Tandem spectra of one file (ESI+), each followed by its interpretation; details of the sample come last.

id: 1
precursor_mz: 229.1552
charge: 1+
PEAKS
[84.081]=5 <C5H10N+>
[86.097]=49 <C5H12N+>
[116.071]=100 <C5H10NO2+>
[183.092]=5
[184.097]=5 <C9H14NO3+>
[193.097]=5
[211.108]=5
[212.092]=14
[229.155]=26 <C11H21N2O3+ (precursor)>
C11H21N2O3+; most likely C11H20N2O3 as [M+H]+. No structure assigned. Class: Carboxylic acids and derivatives. Elutes at 20 s.
Candidates for C11H20N2O3 [M+H]+, with the chance of each: 0.18 H-Ile-Pro-OH, CCC(C)C(N)C(=O)N1CCCC1C(=O)O; 0.14 Leucylproline, CC(C)CC(N)C(=O)N1CCCC1C(=O)O; 0.68 none of these

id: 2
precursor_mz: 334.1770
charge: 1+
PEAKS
[84.081]=10 <C5H10N+>
[86.097]=41 <C5H12N+>
[116.071]=8 <C5H10NO2+>
[130.065]=10 <C9H8N+>
[158.060]=12 <C10H8NO+>
[159.092]=8 <C10H11N2+>
[175.087]=64 <C10H11N2O+>
[203.082]=17 <C11H11N2O2+>
[221.092]=100 <C11H13N2O3+>
[334.179]=9 <C17H24N3O4+ (precursor)>
C17H24N3O4+; most likely C17H23N3O4 as [M+H]+. No structure assigned. Elutes at 22 s.
Candidates for C17H23N3O4 [M+H]+, with the chance of each: 0.11 CC(C)CC(N)C(=O)NC(CC1C(=O)Nc2ccccc21)C(=O)O (in silico); 0.89 none of these

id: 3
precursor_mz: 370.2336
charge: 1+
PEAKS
[84.081]=10 <C5H10N+>
[86.097]=10 <C5H12N+>
[95.061]=6 <C5H7N2+>
[110.072]=37 <C5H8N3+>
[116.071]=26 <C5H10NO2+>
[133.032]=7
[156.077]=16 <C6H10N3O2+>
[290.153]=9 <C17H22O4+•>
[324.228]=21 <C17H30N3O3+>
[370.235]=100 <C18H32N3O5+ (precursor)>
Ion C18H32N3O5+; neutral C18H31N3O5, RDBE 5; structure open. Elutes at 24 s.

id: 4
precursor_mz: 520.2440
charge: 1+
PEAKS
[86.097]=13 <C5H12N+>
[116.071]=28 <C5H10NO2+>
[128.082]=15 <C5H10N3O+>
[166.097]=27 <C8H12N3O+>
[248.128]=13 <C14H18NO3+>
[416.213]=12
[436.220]=11
[484.223]=29 <C29H30N3O4+>
[502.233]=100 <C29H32N3O5+>
[520.244]=44 <C29H34N3O6+ (precursor)>
Best formula C29H33N3O6 as [M+H]+; not identified further. Elutes at 25 s.

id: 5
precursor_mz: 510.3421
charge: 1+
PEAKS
[102.055]=25 <C4H8NO2+>
[120.066]=100 <C4H10NO3+>
[319.241]=7
[337.253]=15
[355.263]=4
[456.311]=12 <C28H42NO4+>
[474.321]=26 <C28H44NO5+>
C28H48NO7+; most likely C28H47NO7 as [M+H]+. No structure assigned. Class: Steroids and steroid derivatives. Elutes at 270 s.
Candidates for C28H47NO7 [M+H]+, with the chance of each: 0.04 Thr-bMCA, CC(O)C(NC(=O)CCC(C)C1CCC2C3C(O)C(O)C4CC(O)CCC4(C)C3CCC12C)C(=O)O (in silico); 0.03 Thr-CA, CC(O)C(NC(=O)CCC(C)C1CCC2C3C(O)CC4CC(O)CCC4(C)C3CC(O)C12C)C(=O)O; 0.03 CC(CCC(=O)NC(CCO)C(=O)O)C1CCC2C3C(O)C(O)C4CC(O)CCC4(C)C3CCC12C (in silico); 0.90 none of these

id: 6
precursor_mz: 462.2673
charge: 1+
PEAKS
[126.022]=81 <C2H8NO3S+>
[147.117]=17 <C11H15+>
[159.117]=36 <C12H15+>
[161.133]=29 <C12H17+>
[199.149]=18 <C15H19+>
[208.064]=23 <C7H14NO4S+>
[213.164]=21 <C16H21+>
[319.242]=38 <C24H31+>
[337.253]=52 <C24H33O+>
[462.266]=100 <C26H40NO4S+ (precursor)>
Level 3: related to the [M+H-2H2O]+ ion of taurohyocholic acid, CC(CCC(=O)NCCS(=O)(=O)O)C1CCC2C3C(O)C(O)C4CC(O)CCC4(C)C3CCC12C, with -H2O (-18.0106 Da). That gives C26H40NO4S+. The formula is firmer than the structure. Elutes at 277 s.

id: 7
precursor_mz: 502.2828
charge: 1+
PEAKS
[126.022]=18 <C2H8NO3S+>
[169.101]=10 <C13H13+>
[213.128]=19 <C15H17O+>
[213.165]=14 <C16H21+>
[279.211]=19
[281.226]=66
[305.226]=17 <C23H29+>
[323.237]=100 <C23H31O+>
[448.252]=94 <C25H38NO4S+>
[466.263]=15 <C25H40NO5S+>
Level 3: C25H43NO7S | [M+H]+ | CC(CC(=O)NCCS(=O)(=O)O)C1CCC2C3C(O)CC4CC(O)CCC4(C)C3CC(O)C12C or isomer. Elutes at 277 s.

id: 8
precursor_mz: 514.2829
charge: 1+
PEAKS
[126.022]=65 <C2H8NO3S+>
[235.148]=15 <C18H19+>
[253.159]=17 <C18H21O+>
[307.242]=16 <C23H31+>
[317.227]=32 <C24H29+>
[335.237]=100 <C24H31O+>
[353.247]=30 <C24H33O2+>
[460.251]=47 <C26H38NO4S+>
[478.263]=44 <C26H40NO5S+>
[496.273]=25 <C26H42NO6S+>
C26H44NO7S+; most likely C26H43NO7S as [M+H]+. No structure assigned. Class: Steroids and steroid derivatives. Elutes at 282 s.
Candidates for C26H43NO7S [M+H]+, with the chance of each: 0.52 7-oxo-taurodeoxycholate, CC(CCC(=O)NCCS(=O)(=O)O)C1CCC2C3C(=O)CC4CC(O)CCC4(C)C3CC(O)C12C; 0.48 none of these

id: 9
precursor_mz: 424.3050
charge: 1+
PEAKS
[245.154]=6
[259.169]=5
[271.170]=8
[317.227]=5
[335.237]=11 <C24H31O+>
[353.248]=100 <C24H33O2+>
[371.259]=91 <C24H35O3+>
[371.306]=4
[389.270]=13 <C24H37O4+>
[424.308]=8 <C24H42NO5+ (precursor)>
The ion is C24H42NO5+. Class: Steroids and steroid derivatives. Elutes at 302 s.

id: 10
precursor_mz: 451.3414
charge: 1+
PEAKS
[81.071]=17 <C6H9+>
[95.086]=20 <C7H11+>
[109.102]=11 <C8H13+>
[133.101]=11 <C10H13+>
[135.117]=17 <C10H15+>
[147.117]=15 <C11H15+>
[161.133]=16 <C12H17+>
[175.149]=14 <C13H19+>
[189.164]=12 <C14H21+>
[415.321]=100 <C27H43O3+>
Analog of ChenoDeoxyCholic acid (CC(CCC(=O)O)C1CCC2C3C(O)CC4CC(O)CCC4(C)C3CCC12C); mass difference +58.0419, +C3H6O. Ion C27H47O5+, neutral C27H46O5. Treat the relationship as a lead only. Elutes at 340 s.

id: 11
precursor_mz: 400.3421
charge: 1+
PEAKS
[85.029]=100 <C4H5O2+>
[87.056]=6
[133.061]=22
[341.271]=10
[359.285]=12
[400.342]=72 <C23H46NO4+ (precursor)>
Lipid: CAR 16:0 (C23H45NO4, [M+H]+). Elutes at 347 s.

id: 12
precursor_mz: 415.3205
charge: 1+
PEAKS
[81.070]=16 <C6H9+>
[95.086]=20 <C7H11+>
[107.086]=13 <C8H11+>
[119.086]=100 <C9H11+>
[135.117]=12 <C10H15+>
[147.117]=14 <C11H15+>
[161.132]=16 <C12H17+>
[175.112]=17
[215.180]=18 <C16H23+>
[415.322]=53 <C27H43O3+ (precursor)>
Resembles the [M+H-2H2O]+ spectrum of ChenoDeoxyCholic acid (CC(CCC(=O)O)C1CCC2C3C(O)CC4CC(O)CCC4(C)C3CCC12C, m/z 357.2788); the precursor differs by +C3H6O. That gives C27H43O3+. Treat the relationship as a lead only. Elutes at 360 s.

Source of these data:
Organism or sample type: Mus musculus
MS platform: Q Exactive
Time: day 68
Health: healthy
Method: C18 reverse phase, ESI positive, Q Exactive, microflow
Treatment: normal diet (control)
Extract: methanol-water (4:1)
Material: feces
Title: 09182020 Mouse diet study microflow
